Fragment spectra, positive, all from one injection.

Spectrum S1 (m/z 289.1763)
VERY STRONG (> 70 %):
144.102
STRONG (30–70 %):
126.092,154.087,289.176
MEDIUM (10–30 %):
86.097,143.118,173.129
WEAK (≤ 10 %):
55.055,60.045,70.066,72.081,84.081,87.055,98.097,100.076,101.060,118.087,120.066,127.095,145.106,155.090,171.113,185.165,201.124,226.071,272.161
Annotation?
Likely formula C13H24N2O5 ([M+H]+, ion C13H25N2O5+). Class: Carboxylic acids and derivatives. Confidence 0.96.
Fragment ions: 86.097: C5H12N+ | 98.097: C6H12N+ | 101.060: C5H9O2+ | 126.092: C7H12NO+ | 143.118: C7H15N2O+ | 144.102: C7H14NO2+ | 154.087: C8H12NO2+ | 173.129: C8H17N2O2+ | 289.176: precursor

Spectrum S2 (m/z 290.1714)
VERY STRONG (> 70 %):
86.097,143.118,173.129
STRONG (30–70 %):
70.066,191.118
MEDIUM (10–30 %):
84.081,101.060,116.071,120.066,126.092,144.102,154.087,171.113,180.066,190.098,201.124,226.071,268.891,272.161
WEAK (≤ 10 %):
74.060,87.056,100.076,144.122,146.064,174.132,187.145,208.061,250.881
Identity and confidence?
Likely formula C12H23N3O5 ([M+H]+, ion C12H24N3O5+). Confidence 0.99.
Fragment ions: 70.066: C4H8N+ | 74.060: C3H8NO+ | 84.081: C5H10N+ | 86.097: C5H12N+ | 87.056: C3H7N2O+ | 100.076: C5H10NO+ | 101.060: C5H9O2+ | 116.071: C5H10NO2+ | 120.066: C4H10NO3+ | 126.092: C7H12NO+ | 143.118: C7H15N2O+ | 144.102: C7H14NO2+ | 154.087: C8H12NO2+ | 171.113: C8H15N2O2+ | 173.129: C8H17N2O2+ | 180.066: C9H10NO3+ | 187.145: C9H19N2O2+ | 190.098: C10H12N3O+ | 191.118: C11H15N2O+ (loss of CH9NO4) | 201.124: C9H17N2O3+ (loss of C3H7NO2) | 272.161: C12H22N3O4+ (loss of H2O)

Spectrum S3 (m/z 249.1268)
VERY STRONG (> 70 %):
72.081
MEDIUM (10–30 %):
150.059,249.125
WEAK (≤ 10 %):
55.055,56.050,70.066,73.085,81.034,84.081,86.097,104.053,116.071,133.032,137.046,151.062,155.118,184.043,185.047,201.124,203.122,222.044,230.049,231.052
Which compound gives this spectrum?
C10H20N2O3S, [M+H]+, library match (level 2). SMILES CSCCC(NC(=O)C(N)C(C)C)C(=O)O. Belongs to Organic acids and derivatives > Carboxylic acids and derivatives. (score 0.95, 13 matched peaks).
Fragment ions: 55.055: C4H7+ | 56.050: C3H6N+ | 70.066: C4H8N+ | 72.081: C4H10N+ valine immonium | 84.081: C5H10N+ | 86.097: C5H12N+ | 104.053: C4H10NS+ | 133.032: C5H9O2S+ | 150.059: C5H12NO2S+ (loss of C5H9NO) | 155.118: C8H15N2O+ (loss of C2H6O2S) | 201.124: C9H17N2O3+ (loss of CH4S) | 203.122: C9H19N2OS+ (loss of CH2O2) | 249.125: precursor

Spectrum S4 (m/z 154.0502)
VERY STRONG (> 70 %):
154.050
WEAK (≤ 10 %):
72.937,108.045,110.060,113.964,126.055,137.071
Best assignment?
Ion formula C7H8NO3+; adduct and structure open. Confidence 1.00.
Fragment ions: 108.045: C6H6NO+ (loss of CH2O2) | 110.060: C6H8NO+ (loss of CO2) | 126.055: C6H8NO2+ (loss of CO) | 154.050: precursor
Chance of each structure for C7H7NO3 [M+H]+: 5-hydroxy-6-methylpyridine-3-carboxylic acid, Cc1ncc(C(=O)O)cc1O: 4% | 3-amino-5-hydroxybenzoic acid, Nc1cc(O)cc(C(=O)O)c1: 4% | (5-hydroxy-3-methyl-2-pyridinyl) formate, Cc1cc(O)cnc1OC=O: 3% | other: 89%

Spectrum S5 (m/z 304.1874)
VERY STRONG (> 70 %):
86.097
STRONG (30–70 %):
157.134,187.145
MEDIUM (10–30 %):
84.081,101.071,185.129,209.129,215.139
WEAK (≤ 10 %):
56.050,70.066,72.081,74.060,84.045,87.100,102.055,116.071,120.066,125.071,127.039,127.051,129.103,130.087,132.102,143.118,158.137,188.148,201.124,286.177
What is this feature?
Likely formula C13H25N3O5 ([M+H]+, ion C13H26N3O5+). Class: Polypeptides. Confidence 0.98.
Fragment ions: 70.066: C4H8N+ | 72.081: C4H10N+ | 74.060: C3H8NO+ | 84.081: C5H10N+ | 86.097: C5H12N+ | 101.071: C4H9N2O+ | 116.071: C5H10NO2+ | 120.066: C4H10NO3+ | 127.039: C6H7O3+ | 127.051: C5H7N2O2+ | 129.103: C6H13N2O+ | 130.087: C6H12NO2+ | 132.102: C6H14NO2+ | 143.118: C7H15N2O+ | 157.134: C8H17N2O+ | 185.129: C9H17N2O2+ | 187.145: C9H19N2O2+ | 201.124: C9H17N2O3+ | 209.129: C11H17N2O2+ (loss of C2H9NO3) | 215.139: C10H19N2O3+ (loss of C3H7NO2) | 286.177: C13H24N3O4+ (loss of H2O)
Chance of each structure for C13H25N3O5 [M+H]+: Ile-Ala-Thr, CCC(C)C(N)C(=O)NC(C)C(=O)NC(C(=O)O)C(C)O: 24% | Leu-Ala-Thr, CC(C)CC(N)C(=O)NC(C)C(=O)NC(C(=O)O)C(C)O: 6% | other: 70%
